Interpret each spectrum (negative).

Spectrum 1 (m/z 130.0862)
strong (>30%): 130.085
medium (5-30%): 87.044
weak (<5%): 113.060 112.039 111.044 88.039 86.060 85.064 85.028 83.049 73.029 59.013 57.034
Composition C6H12NO2-; not identified further. Estimated probability 1.00.
Fragment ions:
  57.034 C3H5O- (loss of C3H7NO)
  59.013 C2H3O2- (loss of C4H9N)
  73.029 C3H5O2- (loss of C3H7N)
  83.049 C5H7O- (loss of CH5NO)
  85.028 C4H5O2- (loss of C2H7N)
  85.064 C5H9O- (loss of CH3NO)
  86.060 C4H8NO- (loss of C2H4O)
  87.044 C4H7O2- (loss of C2H5N)
  88.039 C3H6NO2- (loss of C3H6)
  113.060 C6H9O2- (loss of NH3)
  130.085 C6H12NO2- (precursor)

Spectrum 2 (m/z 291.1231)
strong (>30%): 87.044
C16H19O5-; most likely C16H20O5 as [M-H]-. No structure assigned. Estimated probability 0.90.
Fragment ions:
  87.044 C4H7O2-
Structure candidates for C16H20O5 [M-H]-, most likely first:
  COc1cc(C=CCOC(=O)C(C)C)ccc1OC(C)=O 0.15
  none of these 0.85

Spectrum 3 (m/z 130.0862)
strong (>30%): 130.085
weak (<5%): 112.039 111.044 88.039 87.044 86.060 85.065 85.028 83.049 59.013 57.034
Composition C6H12NO2-; not identified further. Estimated probability 1.00.
Fragment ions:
  57.034 C3H5O- (loss of C3H7NO)
  59.013 C2H3O2- (loss of C4H9N)
  83.049 C5H7O- (loss of CH5NO)
  85.028 C4H5O2- (loss of C2H7N)
  85.065 C5H9O- (loss of CH3NO)
  86.060 C4H8NO- (loss of C2H4O)
  87.044 C4H7O2- (loss of C2H5N)
  88.039 C3H6NO2- (loss of C3H6)
  130.085 C6H12NO2- (precursor)

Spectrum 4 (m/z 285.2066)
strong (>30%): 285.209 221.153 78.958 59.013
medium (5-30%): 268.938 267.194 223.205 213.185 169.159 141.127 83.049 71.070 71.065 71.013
Composition C16H29O4-; not identified further. Estimated probability 0.94.
Fragment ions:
  59.013 C2H3O2-
  71.013 C3H3O2-
  83.049 C5H7O-
  141.127 C9H17O-
  169.159 C11H21O-
  213.185 C13H25O2- (loss of C3H4O2)
  221.153 C14H21O2- (loss of C2H8O2)
  223.205 C15H27O- (loss of CH2O3)
  267.194 C16H27O3- (loss of H2O)

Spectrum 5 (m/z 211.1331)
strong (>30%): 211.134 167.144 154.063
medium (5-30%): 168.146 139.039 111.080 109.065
Composition C12H19O3-; not identified further. Estimated probability 1.00.
Fragment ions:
  109.065 C7H9O-
  111.080 C7H11O-
  139.039 C7H7O3- (loss of C5H12)
  154.063 C8H10O3-•
  167.144 C11H19O- (loss of CO2)

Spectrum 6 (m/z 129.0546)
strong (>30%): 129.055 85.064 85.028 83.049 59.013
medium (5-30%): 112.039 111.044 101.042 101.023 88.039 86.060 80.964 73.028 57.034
Composition C6H9O3-; not identified further. Estimated probability 0.91.
Fragment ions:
  57.034 C3H5O- (loss of C3H4O2)
  59.013 C2H3O2- (loss of C4H6O)
  73.028 C3H5O2- (loss of C3H4O)
  83.049 C5H7O- (loss of CH2O2)
  85.028 C4H5O2- (loss of C2H4O)
  85.064 C5H9O- (loss of CO2)
  101.023 C4H5O3- (loss of C2H4)
  111.044 C6H7O2- (loss of H2O)
  129.055 C6H9O3- (precursor)

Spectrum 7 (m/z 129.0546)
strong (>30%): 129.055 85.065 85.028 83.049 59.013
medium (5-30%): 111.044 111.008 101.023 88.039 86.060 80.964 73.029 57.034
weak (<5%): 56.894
Composition C6H9O3-; not identified further. Estimated probability 1.00.
Fragment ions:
  57.034 C3H5O- (loss of C3H4O2)
  59.013 C2H3O2- (loss of C4H6O)
  73.029 C3H5O2- (loss of C3H4O)
  83.049 C5H7O- (loss of CH2O2)
  85.028 C4H5O2- (loss of C2H4O)
  85.065 C5H9O- (loss of CO2)
  101.023 C4H5O3- (loss of C2H4)
  111.044 C6H7O2- (loss of H2O)
  129.055 C6H9O3- (precursor)

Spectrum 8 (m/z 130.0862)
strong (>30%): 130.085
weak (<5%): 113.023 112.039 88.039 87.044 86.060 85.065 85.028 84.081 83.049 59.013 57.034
Composition C6H12NO2-; not identified further. Estimated probability 1.00.
Fragment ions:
  57.034 C3H5O- (loss of C3H7NO)
  59.013 C2H3O2- (loss of C4H9N)
  83.049 C5H7O- (loss of CH5NO)
  84.081 C5H10N- (loss of CH2O2)
  85.028 C4H5O2- (loss of C2H7N)
  85.065 C5H9O- (loss of CH3NO)
  86.060 C4H8NO- (loss of C2H4O)
  87.044 C4H7O2- (loss of C2H5N)
  88.039 C3H6NO2- (loss of C3H6)
  130.085 C6H12NO2- (precursor)

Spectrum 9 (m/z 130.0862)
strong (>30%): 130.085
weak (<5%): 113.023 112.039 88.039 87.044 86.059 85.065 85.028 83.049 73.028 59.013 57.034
Composition C6H12NO2-; not identified further. Estimated probability 1.00.
Fragment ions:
  57.034 C3H5O- (loss of C3H7NO)
  59.013 C2H3O2- (loss of C4H9N)
  73.028 C3H5O2- (loss of C3H7N)
  83.049 C5H7O- (loss of CH5NO)
  85.028 C4H5O2- (loss of C2H7N)
  85.065 C5H9O- (loss of CH3NO)
  86.059 C4H8NO- (loss of C2H4O)
  87.044 C4H7O2- (loss of C2H5N)
  88.039 C3H6NO2- (loss of C3H6)
  130.085 C6H12NO2- (precursor)

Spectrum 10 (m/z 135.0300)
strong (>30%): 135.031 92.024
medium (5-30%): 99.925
C5H3N4O-; most likely C5H4N4O as [M-H]-. No structure assigned. Estimated probability 0.91.
Fragment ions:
  92.024 C4H2N3- (loss of HNCO)
  135.031 C5H3N4O- (precursor)
Structure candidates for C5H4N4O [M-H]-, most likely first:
  Hypoxanthine, Oc1ncnc2nc[nH]c12 0.17
  2-Hydroxypurine, O=c1ncc2[nH]cnc2[nH]1 0.06
  none of these 0.77

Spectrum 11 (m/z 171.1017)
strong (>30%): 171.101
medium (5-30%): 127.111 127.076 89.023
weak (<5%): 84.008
Composition C9H15O3-; not identified further. Estimated probability 0.99.
Fragment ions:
  89.023 C3H5O3- (loss of C6H10)
  127.076 C7H11O2- (loss of C2H4O)
  127.111 C8H15O- (loss of CO2)
  171.101 C9H15O3- (precursor)

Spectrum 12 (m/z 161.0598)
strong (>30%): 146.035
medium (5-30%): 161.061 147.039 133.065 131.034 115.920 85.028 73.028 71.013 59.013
C10H9O2-; most likely C10H10O2 as [M-H]-. No structure assigned. Estimated probability 0.93.
Fragment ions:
  59.013 C2H3O2-
  71.013 C3H3O2- (loss of C7H6)
  73.028 C3H5O2- (loss of C7H4)
  85.028 C4H5O2- (loss of C6H4)
  133.065 C9H9O- (loss of CO)
  146.035 C9H6O2-•
  161.061 C10H9O2- (precursor)

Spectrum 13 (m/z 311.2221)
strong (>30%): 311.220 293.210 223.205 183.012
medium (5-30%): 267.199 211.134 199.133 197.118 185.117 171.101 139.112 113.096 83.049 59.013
C18H31O4-; most likely C18H32O4 as [M-H]-. No structure assigned. Estimated probability 0.97.
Fragment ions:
  59.013 C2H3O2-
  83.049 C5H7O-
  113.096 C7H13O-
  139.112 C9H15O-
  171.101 C9H15O3-
  185.117 C10H17O3-
  199.133 C11H19O3-
  223.205 C15H27O- (loss of C3H4O3)
  293.210 C18H29O3- (loss of H2O)
  311.220 C18H31O4- (precursor)

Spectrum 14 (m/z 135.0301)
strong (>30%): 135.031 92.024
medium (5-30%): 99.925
C5H3N4O-; most likely C5H4N4O as [M-H]-. No structure assigned. Estimated probability 0.91.
Fragment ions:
  92.024 C4H2N3- (loss of HNCO)
  135.031 C5H3N4O- (precursor)
Structure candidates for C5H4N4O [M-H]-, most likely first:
  Hypoxanthine, Oc1ncnc2nc[nH]c12 0.17
  2-Hydroxypurine, O=c1ncc2[nH]cnc2[nH]1 0.06
  none of these 0.77

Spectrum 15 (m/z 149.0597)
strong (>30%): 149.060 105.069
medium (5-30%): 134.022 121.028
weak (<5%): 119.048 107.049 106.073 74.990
C9H9O2-; most likely C9H10O2 as [M-H]-. No structure assigned. Estimated probability 1.00.
Fragment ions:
  105.069 C8H9- (loss of CO2)
  107.049 C7H7O- (loss of C2H2O)
  119.048 C8H7O- (loss of CH2O)
  121.028 C7H5O2- (loss of C2H4)
  149.060 C9H9O2- (precursor)
Structure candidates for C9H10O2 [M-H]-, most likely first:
  Hydrocinnamic acid, O=C(O)CCc1ccccc1 0.21
  4-ethylbenzoic-acid, CCc1ccc(C(=O)O)cc1 0.04
  3-Methylphenylacetic acid, Cc1cccc(CC(=O)O)c1 0.04
  none of these 0.71

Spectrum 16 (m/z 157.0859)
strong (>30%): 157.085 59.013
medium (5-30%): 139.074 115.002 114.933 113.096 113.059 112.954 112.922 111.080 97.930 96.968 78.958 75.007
Composition C8H13O3-; not identified further. Estimated probability 0.97.
Fragment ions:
  59.013 C2H3O2- (loss of C6H10O)
  75.007 C2H3O3- (loss of C6H10)
  111.080 C7H11O- (loss of CH2O2)
  113.059 C6H9O2- (loss of C2H4O)
  113.096 C7H13O- (loss of CO2)
  139.074 C8H11O2- (loss of H2O)
  157.085 C8H13O3- (precursor)

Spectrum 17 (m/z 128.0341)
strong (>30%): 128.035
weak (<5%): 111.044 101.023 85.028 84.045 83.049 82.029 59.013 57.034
Composition C5H6NO3-; not identified further. Estimated probability 1.00.
Fragment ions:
  57.034 C3H5O- (loss of C2HNO2)
  59.013 C2H3O2- (loss of C3H3NO)
  82.029 C4H4NO- (loss of CH2O2)
  84.045 C4H6NO- (loss of CO2)
  85.028 C4H5O2- (loss of HNCO)
  101.023 C4H5O3- (loss of HCN)
  128.035 C5H6NO3- (precursor)

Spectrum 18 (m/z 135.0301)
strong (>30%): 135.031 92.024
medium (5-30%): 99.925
C5H3N4O-; most likely C5H4N4O as [M-H]-. No structure assigned. Estimated probability 0.91.
Fragment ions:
  92.024 C4H2N3- (loss of HNCO)
  135.031 C5H3N4O- (precursor)
Structure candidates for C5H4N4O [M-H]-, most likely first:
  Hypoxanthine, Oc1ncnc2nc[nH]c12 0.17
  2-Hydroxypurine, O=c1ncc2[nH]cnc2[nH]1 0.06
  none of these 0.77

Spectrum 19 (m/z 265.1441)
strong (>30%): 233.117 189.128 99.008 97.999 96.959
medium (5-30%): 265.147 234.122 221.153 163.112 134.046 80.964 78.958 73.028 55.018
C15H21O4-; most likely C15H22O4 as [M-H]-. No structure assigned. Estimated probability 0.99.
Fragment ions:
  55.018 C3H3O-
  73.028 C3H5O2-
  97.999 C4H2O3-•
  99.008 C4H3O3-
  163.112 C11H15O-
  189.128 C13H17O- (loss of C2H4O3)
  221.153 C14H21O2- (loss of CO2)
  233.117 C14H17O3- (loss of CH4O)

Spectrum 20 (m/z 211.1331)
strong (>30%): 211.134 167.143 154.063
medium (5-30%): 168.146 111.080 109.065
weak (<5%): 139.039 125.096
Composition C12H19O3-; not identified further. Estimated probability 1.00.
Fragment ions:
  109.065 C7H9O-
  111.080 C7H11O-
  125.096 C8H13O- (loss of C4H6O2)
  139.039 C7H7O3- (loss of C5H12)
  154.063 C8H10O3-•
  167.143 C11H19O- (loss of CO2)
  211.134 C12H19O3- (precursor)

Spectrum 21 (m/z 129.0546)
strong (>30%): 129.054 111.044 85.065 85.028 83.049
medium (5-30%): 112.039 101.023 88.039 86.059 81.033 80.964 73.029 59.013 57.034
Composition C6H9O3-; not identified further. Estimated probability 0.91.
Fragment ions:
  57.034 C3H5O- (loss of C3H4O2)
  59.013 C2H3O2- (loss of C4H6O)
  73.029 C3H5O2- (loss of C3H4O)
  81.033 C5H5O- (loss of CH4O2)
  83.049 C5H7O- (loss of CH2O2)
  85.028 C4H5O2- (loss of C2H4O)
  85.065 C5H9O- (loss of CO2)
  101.023 C4H5O3- (loss of C2H4)
  111.044 C6H7O2- (loss of H2O)
  129.054 C6H9O3- (precursor)

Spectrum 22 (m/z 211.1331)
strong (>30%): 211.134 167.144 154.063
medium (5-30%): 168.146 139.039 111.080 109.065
Composition C12H19O3-; not identified further. Estimated probability 1.00.
Fragment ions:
  109.065 C7H9O-
  111.080 C7H11O-
  139.039 C7H7O3- (loss of C5H12)
  154.063 C8H10O3-•
  167.144 C11H19O- (loss of CO2)

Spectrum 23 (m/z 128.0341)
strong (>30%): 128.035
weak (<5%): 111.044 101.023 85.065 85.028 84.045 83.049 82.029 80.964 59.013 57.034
Composition C5H6NO3-; not identified further. Estimated probability 1.00.
Fragment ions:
  57.034 C3H5O- (loss of C2HNO2)
  59.013 C2H3O2- (loss of C3H3NO)
  82.029 C4H4NO- (loss of CH2O2)
  84.045 C4H6NO- (loss of CO2)
  85.028 C4H5O2- (loss of HNCO)
  101.023 C4H5O3- (loss of HCN)
  128.035 C5H6NO3- (precursor)

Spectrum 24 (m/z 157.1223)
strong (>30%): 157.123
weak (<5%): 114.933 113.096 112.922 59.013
C9H17O2-; most likely C9H18O2 as [M-H]-. No structure assigned. Estimated probability 0.95.
Fragment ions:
  59.013 C2H3O2- (loss of C7H14)
  113.096 C7H13O- (loss of C2H4O)
  157.123 C9H17O2- (precursor)
Structure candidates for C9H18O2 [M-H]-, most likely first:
  3-ethyl-3,4-dimethylpentanoic acid, CCC(C)(CC(=O)O)C(C)C 0.04
  3,5,5-trimethyl-hexanoic acid, CC(CC(=O)O)CC(C)(C)C 0.04
  Heptyl acetate, CCCCCCCOC(C)=O 0.04
  none of these 0.88

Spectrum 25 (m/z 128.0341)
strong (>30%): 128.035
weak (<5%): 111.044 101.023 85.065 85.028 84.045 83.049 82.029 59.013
Composition C5H6NO3-; not identified further. Estimated probability 1.00.
Fragment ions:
  59.013 C2H3O2- (loss of C3H3NO)
  82.029 C4H4NO- (loss of CH2O2)
  84.045 C4H6NO- (loss of CO2)
  85.028 C4H5O2- (loss of HNCO)
  101.023 C4H5O3- (loss of HCN)
  128.035 C5H6NO3- (precursor)

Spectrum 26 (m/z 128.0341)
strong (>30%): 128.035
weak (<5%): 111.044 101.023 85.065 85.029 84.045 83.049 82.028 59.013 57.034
Composition C5H6NO3-; not identified further. Estimated probability 1.00.
Fragment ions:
  57.034 C3H5O- (loss of C2HNO2)
  59.013 C2H3O2- (loss of C3H3NO)
  82.028 C4H4NO- (loss of CH2O2)
  84.045 C4H6NO- (loss of CO2)
  85.029 C4H5O2- (loss of HNCO)
  101.023 C4H5O3- (loss of HCN)
  128.035 C5H6NO3- (precursor)

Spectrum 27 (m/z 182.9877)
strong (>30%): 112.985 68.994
Composition C3HF6O2-; not identified further. Estimated probability 0.99.
Fragment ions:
  68.994 CF3-
  112.985 C2F3O2- (loss of CHF3)

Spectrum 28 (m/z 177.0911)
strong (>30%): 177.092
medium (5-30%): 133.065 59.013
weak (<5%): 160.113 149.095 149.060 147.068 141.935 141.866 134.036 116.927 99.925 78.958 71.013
Composition C11H13O2-; not identified further. Estimated probability 0.99.
Fragment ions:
  59.013 C2H3O2-
  71.013 C3H3O2-
  133.065 C9H9O- (loss of C2H4O)
  134.036 C8H6O2-•
  149.060 C9H9O2- (loss of C2H4)
  149.095 C10H13O- (loss of CO)
  177.092 C11H13O2- (precursor)

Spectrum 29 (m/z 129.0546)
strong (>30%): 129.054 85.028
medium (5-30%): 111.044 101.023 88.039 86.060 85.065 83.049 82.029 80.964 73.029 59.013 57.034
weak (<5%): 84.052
Composition C6H9O3-; not identified further. Estimated probability 0.91.
Fragment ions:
  57.034 C3H5O- (loss of C3H4O2)
  59.013 C2H3O2- (loss of C4H6O)
  73.029 C3H5O2- (loss of C3H4O)
  83.049 C5H7O- (loss of CH2O2)
  85.028 C4H5O2- (loss of C2H4O)
  85.065 C5H9O- (loss of CO2)
  101.023 C4H5O3- (loss of C2H4)
  111.044 C6H7O2- (loss of H2O)
  129.054 C6H9O3- (precursor)

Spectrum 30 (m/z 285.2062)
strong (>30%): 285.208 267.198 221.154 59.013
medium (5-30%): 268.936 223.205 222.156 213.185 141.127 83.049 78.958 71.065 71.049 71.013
Composition C16H29O4-; not identified further. Estimated probability 0.94.
Fragment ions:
  59.013 C2H3O2-
  71.013 C3H3O2-
  71.049 C4H7O-
  83.049 C5H7O-
  141.127 C9H17O-
  213.185 C13H25O2- (loss of C3H4O2)
  221.154 C14H21O2- (loss of C2H8O2)
  223.205 C15H27O- (loss of CH2O3)

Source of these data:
Species named by the depositors: Rattus norvegicus
Mass spectrometer: Thermo Q Exactive HF-X Orbitrap
Run details: method: negative ion mode, reversed phase HSS T3; material: Rat H9C2 cell line; chromatography: Reversed phase; ACQUITY UPLC HSS T3 (100 x 2.1mm,1.8um)
Dataset: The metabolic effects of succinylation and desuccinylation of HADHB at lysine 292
